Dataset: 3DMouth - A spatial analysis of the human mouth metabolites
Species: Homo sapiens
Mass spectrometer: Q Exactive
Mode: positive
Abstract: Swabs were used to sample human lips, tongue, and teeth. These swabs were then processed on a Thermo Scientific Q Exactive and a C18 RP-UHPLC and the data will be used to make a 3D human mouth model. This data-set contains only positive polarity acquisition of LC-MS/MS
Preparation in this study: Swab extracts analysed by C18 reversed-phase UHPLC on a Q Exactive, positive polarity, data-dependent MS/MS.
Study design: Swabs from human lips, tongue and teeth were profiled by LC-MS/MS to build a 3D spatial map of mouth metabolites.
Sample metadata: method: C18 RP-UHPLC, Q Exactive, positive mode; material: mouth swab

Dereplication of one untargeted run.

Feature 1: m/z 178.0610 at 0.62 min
[135.0552,100%] = C7H7N2O+ | [119.0493,76%] | [178.0609,50%] = C8H8N3O2+ precursor | [135.0317,42%] = C7H5NO2+• | [91.0547,27%] = C7H7+ | [161.0344,27%] = C8H5N2O2+ | [172.9525,19%] | [161.0707,16%] | [174.9849,14%] | [133.0397,12%] = C7H5N2O+ | [155.9745,12%] | [92.0508,11%] | [163.0888,9%] | [144.0371,9%] | [120.0528,8%] | [136.0593,8%] | [135.0934,7%] | [107.0620,6%] | [154.9436,5%] | [126.0278,5%] | [93.0587,5%] | [132.9602,4%] | [118.0667,4%] | [128.9882,4%] | [132.1034,3%] | [88.0225,3%] | [133.0771,3%] | [149.0722,3%]
Annotation: The ion is C8H8N3O2+. (p = 0.97)

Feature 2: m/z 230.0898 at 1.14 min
[230.0897,100%] = C10H13N3NaO2+ precursor | [214.0583,9%] = C9H9N3NaO2+ | [210.9211,5%] | [84.9603,5%] | [213.0631,4%] = C10H10N2NaO2+ | [192.9133,4%] | [87.0452,1%] = C4H7O2+ | [171.0563,1%] = C10H7N2O+ | [188.0808,1%] | [220.9067,1%] | [85.9152,1%] | [164.9169,1%] | [226.7437,1%] | [100.1347,1%] | [102.9707,1%] | [155.0726,1%] | [155.9758,1%] | [81.8664,1%] | [117.9695,1%] | [76.9397,1%]
Annotation: The ion is C10H13N3NaO2+. This ion alone may not settle the call. (p = 0.94)

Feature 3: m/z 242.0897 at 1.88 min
[242.0897,100%] = C11H13N3NaO2+ precursor | [127.0139,14%] | [159.0937,9%] | [114.0929,7%] | [155.0725,7%] | [83.0866,2%] = C6H11+ | [225.0664,2%] | [220.9085,2%] | [180.0447,2%] | [151.0875,2%] = C8H11N2O+ | [123.1175,2%] | [93.0708,1%] = C7H9+ | [116.9651,1%] | [167.9657,1%] | [95.8581,1%] | [132.0821,1%] | [90.9492,1%] | [84.9607,1%]
Annotation: The ion is C11H13N3NaO2+. This ion alone may not settle the call. (p = 0.98)

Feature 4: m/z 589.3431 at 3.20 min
[103.0757,100%] = C5H11O2+ | [89.0602,38%] = C4H9O2+ | [147.1015,26%] = C7H15O3+ | [133.0860,18%] | [87.0445,7%] = C4H7O2+ | [205.1105,6%] | [104.0801,5%] | [117.0561,5%] | [117.0924,4%] | [447.3536,4%] | [101.0610,2%] | [177.1138,1%] | [131.0713,1%] | [519.3745,1%] | [307.2622,1%] | [161.0815,1%] | [449.1194,1%] | [116.1080,1%] | [219.0904,1%]
Annotation: C26H53O14+; most likely C26H52O14 as [M+H]+. No structure assigned. Class: Carboxylic acids and derivatives. (p = 0.99).
Possible structures for C26H52O14 [M+H]+ (probability): COCCOCCOCCOCCOCCOCCOCCOCCOCCOCCOCCOCCC(=O)O, p=38%; COCCOCCOCCOCCOCCOCCOCCOCCOCCOCCOCCOCC(=O)OC, p=18%; other, p=44%

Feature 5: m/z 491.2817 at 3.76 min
[491.2823,100%] = C22H44NaO10+ precursor | [407.2246,3%] | [103.0756,3%] = C5H11O2+ | [433.2401,2%] | [89.0602,2%] = C4H9O2+ | [141.0521,2%] = C5H10NaO3+ | [111.0418,1%] = C4H8NaO2+ | [185.0783,1%] = C7H14NaO4+ | [213.1095,1%] = C9H18NaO4+ | [155.0678,1%] | [301.1618,1%] = C13H26NaO6+ | [389.2136,1%] = C17H34NaO8+ | [147.1014,1%] = C7H15O3+ | [133.0860,1%] | [229.1043,1%] = C9H18NaO5+ | [271.1512,1%] = C12H24NaO5+ | [169.0857,1%] = C9H13O3+ | [170.0911,1%] | [405.2081,1%] = C17H34NaO9+ | [183.0989,1%] = C8H16NaO3+ | [434.2417,1%] | [257.1350,1%] = C11H22NaO5+ | [199.0941,1%] = C8H16NaO4+ | [317.1569,1%] = C13H26NaO7+ | [97.0264,1%] = C3H6NaO2+
Annotation: C22H44NaO10+; most likely C22H44O10 as [M+Na]+. No structure assigned. (p = 0.90).
Possible structures for C22H44O10 [M+Na]+ (probability): C=CCOCCOCCOCCOCCOCCOCCOCCOCCOCCOC, p=15%; other, p=85%

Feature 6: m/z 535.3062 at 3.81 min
[535.3083,100%] = C24H48NaO11+ precursor | [103.0756,4%] = C5H11O2+ | [89.0601,3%] = C4H9O2+ | [451.2505,3%] | [477.2661,2%] | [133.0858,2%] | [185.0781,2%] = C7H14NaO4+ | [111.0431,1%] = C6H7O2+ | [169.0831,1%] = C7H14NaO3+ | [147.1013,1%] = C7H15O3+ | [141.0520,1%] = C5H10NaO3+ | [257.1354,1%] = C11H22NaO5+ | [433.2398,1%] = C19H38NaO9+ | [155.0678,1%] | [271.1509,1%] = C12H24NaO5+ | [345.1875,1%] = C15H30NaO7+ | [213.1093,1%] = C9H18NaO4+ | [449.2346,1%] = C19H38NaO10+ | [229.1044,1%] = C9H18NaO5+ | [361.1813,1%] = C15H30NaO8+ | [199.0940,1%] = C8H16NaO4+ | [104.0790,1%] | [478.2705,1%] | [177.1122,1%] = C8H17O4+ | [214.1172,1%] | [273.1304,1%] = C11H22NaO6+ | [405.2083,1%] = C17H34NaO9+ | [125.0574,1%] = C5H10NaO2+
Annotation: C24H48NaO11+; most likely C24H48O11 as [M+Na]+. No structure assigned. (p = 1.00).
Possible structures for C24H48O11 [M+Na]+ (probability): C=CCOCCOCCOCCOCCOCCOCCOCCOCCOCCOCCOC, p=18%; other, p=82%

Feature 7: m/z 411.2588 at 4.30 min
[89.0602,100%] = C4H9O2+ | [87.0446,51%] = C4H7O2+ | [133.0859,49%] | [129.0911,22%] = C7H13O2+ | [85.0653,20%] = C5H9O+ | [103.0757,12%] = C5H11O2+ | [177.1120,8%] = C8H17O4+ | [173.1174,6%] = C9H17O3+ | [117.0913,5%] = C6H13O2+ | [193.0609,5%] | [147.1016,5%] = C7H15O3+ | [90.0634,4%] | [83.0860,3%] | [134.0891,3%] | [236.0800,2%] | [107.0705,2%] | [131.1068,2%] | [130.0945,2%] | [211.0704,2%] | [88.0478,2%] | [131.0706,2%] | [87.0807,2%] | [86.0689,2%] | [155.0704,1%] | [149.0710,1%] | [219.0766,1%] | [193.0969,1%] | [206.0872,1%]
Annotation: C19H39O9+; most likely C19H38O9 as [M+H]+. No structure assigned. Class: Organooxygen compounds. (p = 0.95).
Possible structures for C19H38O9 [M+H]+ (probability): C=CCOCCOCCOCCOCCOCCOCCOCCOCCO, p=41%; C=C(C)OCCOCCOCCOCCOCCOCCOCCOCCO, p=5%; other, p=54%

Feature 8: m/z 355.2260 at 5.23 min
[131.0855,100%] = C10H11+ | [173.1324,93%] = C13H17+ | [355.2261,83%] = C23H31O3+ precursor | [327.2312,67%] = C22H31O2+ | [97.1015,62%] = C7H13+ | [281.2259,58%] = C21H29+ | [133.1011,53%] | [213.1636,47%] = C16H21+ | [255.2103,46%] = C19H27+ | [309.2206,39%] = C22H29O+ | [199.1479,36%] = C15H19+ | [147.1167,32%] = C11H15+ | [245.1531,32%] = C16H21O2+ | [337.2155,31%] = C23H29O2+ | [117.0700,30%] = C9H9+ | [211.1479,29%] = C16H19+ | [273.1482,28%] = C17H21O3+ | [159.1167,28%] = C12H15+ | [185.1322,28%] = C14H17+ | [285.1483,25%] = C18H21O3+ | [95.0859,23%] = C7H11+ | [111.1170,22%] = C8H15+ | [283.2415,22%] = C21H31+ | [328.2348,21%] | [143.0854,20%] = C11H11+ | [157.1010,20%] = C12H13+ | [256.2153,20%] | [109.1014,19%] = C8H13+
Annotation: The ion is C23H31O3+. (p = 0.99)
